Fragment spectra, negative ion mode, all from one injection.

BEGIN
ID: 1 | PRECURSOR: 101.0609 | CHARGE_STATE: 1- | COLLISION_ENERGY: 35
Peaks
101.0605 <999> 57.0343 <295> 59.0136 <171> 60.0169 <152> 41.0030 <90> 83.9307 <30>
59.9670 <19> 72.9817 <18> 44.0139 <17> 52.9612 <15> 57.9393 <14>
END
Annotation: C5H9O2-; most likely C5H10O2 as [M-H]-. No structure assigned. tR 5 s.
Assigned peaks: m/z 41.0030 C2HO- loss of C3H8O; m/z 57.0343 C3H5O- loss of C2H4O; m/z 59.0136 C2H3O2- loss of C3H6; m/z 101.0605 C5H9O2- precursor
Structure candidates for C5H10O2 [M-H]-, most likely first: Pivalic acid, CC(C)(C)C(=O)O: 0.25; 2-methylbutanoate, CCC(C)C(=O)O: 0.09; isovalerate, CC(C)CC(=O)O: 0.06; Propyl acetate, CCCOC(C)=O: 0.04; none of these: 0.56

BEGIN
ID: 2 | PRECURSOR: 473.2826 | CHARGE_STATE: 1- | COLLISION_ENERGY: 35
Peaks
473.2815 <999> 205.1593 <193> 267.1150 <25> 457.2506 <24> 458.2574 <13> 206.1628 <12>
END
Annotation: C28H42O4P-; most likely C28H43O4P as [M-H]-. No structure assigned. tR 56 s.
Assigned peaks: m/z 205.1593 C14H21O-; m/z 267.1150 C14H20O3P-; m/z 457.2506 C27H38O4P- loss of CH4; m/z 473.2815 C28H42O4P- precursor
Structure candidates for C28H43O4P [M-H]-, most likely first: bis(2,4-ditert-butylphenyl) hydrogen phosphate, CC(C)(C)c1ccc(OP(=O)(O)Oc2ccc(C(C)(C)C)cc2C(C)(C)C)c(C(C)(C)C)c1: 0.44; bis(3,5-ditert-butyl-4-hydroxyphenyl)phosphinic acid, CC(C)(C)c1cc(P(=O)(O)c2cc(C(C)(C)C)c(O)c(C(C)(C)C)c2)cc(C(C)(C)C)c1O: 0.11; bis(3,5-ditert-butylphenyl) hydrogen phosphate, CC(C)(C)c1cc(OP(=O)(O)Oc2cc(C(C)(C)C)cc(C(C)(C)C)c2)cc(C(C)(C)C)c1: 0.04; none of these: 0.41

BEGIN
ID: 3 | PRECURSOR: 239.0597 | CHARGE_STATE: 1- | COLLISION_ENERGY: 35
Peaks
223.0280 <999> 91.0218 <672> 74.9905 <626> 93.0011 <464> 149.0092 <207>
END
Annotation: Formula only (level 4): C8H16O6S, [M-H]-. tR 63 s.
Assigned peaks: m/z 74.9905 C2H3OS-; m/z 91.0218 C3H7OS-; m/z 93.0011 C2H5O2S-; m/z 149.0092 C4H5O6- loss of C4H10S; m/z 223.0280 C7H11O6S- loss of CH4

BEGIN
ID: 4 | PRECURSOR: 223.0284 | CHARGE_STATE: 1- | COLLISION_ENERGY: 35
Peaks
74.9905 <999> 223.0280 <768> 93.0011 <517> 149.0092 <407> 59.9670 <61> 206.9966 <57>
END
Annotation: The ion is best explained as C7H11O6S-. May be an in-source fragment of scan 3. tR 64 s.
Assigned peaks: m/z 74.9905 C2H3OS-; m/z 93.0011 C2H5O2S-; m/z 149.0092 C4H5O6- loss of C3H6S; m/z 206.9966 C6H7O6S- loss of CH4; m/z 223.0280 C7H11O6S- precursor

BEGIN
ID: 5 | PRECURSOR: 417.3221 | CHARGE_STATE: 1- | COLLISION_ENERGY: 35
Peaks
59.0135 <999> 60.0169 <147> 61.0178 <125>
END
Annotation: The ion is C23H45O6-. tR 66 s.
Assigned peaks: m/z 59.0135 C2H3O2-

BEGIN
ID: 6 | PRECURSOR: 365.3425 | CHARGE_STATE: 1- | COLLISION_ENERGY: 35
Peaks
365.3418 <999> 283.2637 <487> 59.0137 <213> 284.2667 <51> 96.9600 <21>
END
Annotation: C24H45O2-; most likely C24H46O2 as [M-H]-. No structure assigned. tR 67 s.
Assigned peaks: m/z 59.0137 C2H3O2-; m/z 283.2637 C18H35O2- loss of C6H10; m/z 365.3418 C24H45O2- precursor

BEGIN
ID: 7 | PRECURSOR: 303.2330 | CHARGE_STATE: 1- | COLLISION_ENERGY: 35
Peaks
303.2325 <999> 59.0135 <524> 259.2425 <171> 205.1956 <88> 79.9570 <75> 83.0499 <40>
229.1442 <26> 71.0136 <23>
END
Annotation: [M-H]- of C20H32O2. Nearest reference: FA 20:4; the fit is partial. The chain is known only by its carbons and double bonds. tR 67 s.
Assigned peaks: m/z 59.0135 C2H3O2-; m/z 71.0136 C3H3O2-; m/z 83.0499 C5H7O-; m/z 205.1956 C15H25- loss of C5H6O2; m/z 259.2425 C19H31- loss of CO2; m/z 303.2325 C20H31O2- precursor

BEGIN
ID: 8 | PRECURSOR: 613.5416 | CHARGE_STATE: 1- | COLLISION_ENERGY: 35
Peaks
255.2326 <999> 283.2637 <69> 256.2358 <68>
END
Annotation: The ion is C37H73O6-. tR 68 s.
Assigned peaks: m/z 255.2326 C16H31O2-; m/z 283.2637 C18H35O2-

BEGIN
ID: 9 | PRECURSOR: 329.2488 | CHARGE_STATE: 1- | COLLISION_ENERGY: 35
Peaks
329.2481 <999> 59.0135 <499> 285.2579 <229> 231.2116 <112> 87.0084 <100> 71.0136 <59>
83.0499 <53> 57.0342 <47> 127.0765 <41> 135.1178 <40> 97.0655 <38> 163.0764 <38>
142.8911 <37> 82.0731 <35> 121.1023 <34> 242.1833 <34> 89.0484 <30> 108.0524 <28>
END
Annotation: The ion is C22H33O2-. Likely class: Fatty Acyls. tR 68 s.
Assigned peaks: m/z 57.0342 C3H5O-; m/z 59.0135 C2H3O2-; m/z 71.0136 C3H3O2-; m/z 83.0499 C5H7O-; m/z 97.0655 C6H9O-; m/z 121.1023 C9H13-; m/z 127.0765 C7H11O2-; m/z 135.1178 C10H15-; m/z 163.0764 C10H11O2-; m/z 231.2116 C17H27- loss of C5H6O2; m/z 285.2579 C21H33- loss of CO2; m/z 329.2481 C22H33O2- precursor

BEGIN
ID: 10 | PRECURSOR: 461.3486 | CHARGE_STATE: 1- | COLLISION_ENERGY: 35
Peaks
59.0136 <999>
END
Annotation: The ion is C25H49O7-. tR 71 s.
Assigned peaks: m/z 59.0136 C2H3O2-

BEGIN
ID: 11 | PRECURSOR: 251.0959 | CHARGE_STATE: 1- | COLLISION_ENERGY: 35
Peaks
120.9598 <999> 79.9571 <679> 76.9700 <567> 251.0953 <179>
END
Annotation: C10H19O5S-; most likely C10H20O5S as [M-H]-. No structure assigned. Likely class: Organic sulfonic acids and derivatives. tR 85 s.
Assigned peaks: m/z 76.9700 CHO2S-; m/z 120.9598 C2HO4S-; m/z 251.0953 C10H19O5S- precursor
Structure candidates for C10H20O5S [M-H]-, most likely first: 2-octoxy-2-oxoethanesulfonic acid, CCCCCCCCOC(=O)CS(=O)(=O)O: 0.47; 2-(6-methylheptoxy)-2-oxoethanesulfonic acid, CC(C)CCCCCOC(=O)CS(=O)(=O)O: 0.06; CCCCC(CC)COC(=O)CS(=O)(=O)O (in silico): 0.05; none of these: 0.42

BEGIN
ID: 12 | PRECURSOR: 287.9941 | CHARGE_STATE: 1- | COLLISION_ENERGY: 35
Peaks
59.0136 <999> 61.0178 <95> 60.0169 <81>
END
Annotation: No confident match or formula. tR 89 s.

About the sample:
Organism or sample type: Homo sapiens
Acquired on: Thermo Orbitrap Fusion Lumos Tribrid
Preparation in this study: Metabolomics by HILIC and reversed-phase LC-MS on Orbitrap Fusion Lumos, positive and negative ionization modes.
Method: HILIC negative mode
Health: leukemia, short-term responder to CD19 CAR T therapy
Treatment: rapamycin (mTOR inhibitor)
Material: CAR-T cells
Title: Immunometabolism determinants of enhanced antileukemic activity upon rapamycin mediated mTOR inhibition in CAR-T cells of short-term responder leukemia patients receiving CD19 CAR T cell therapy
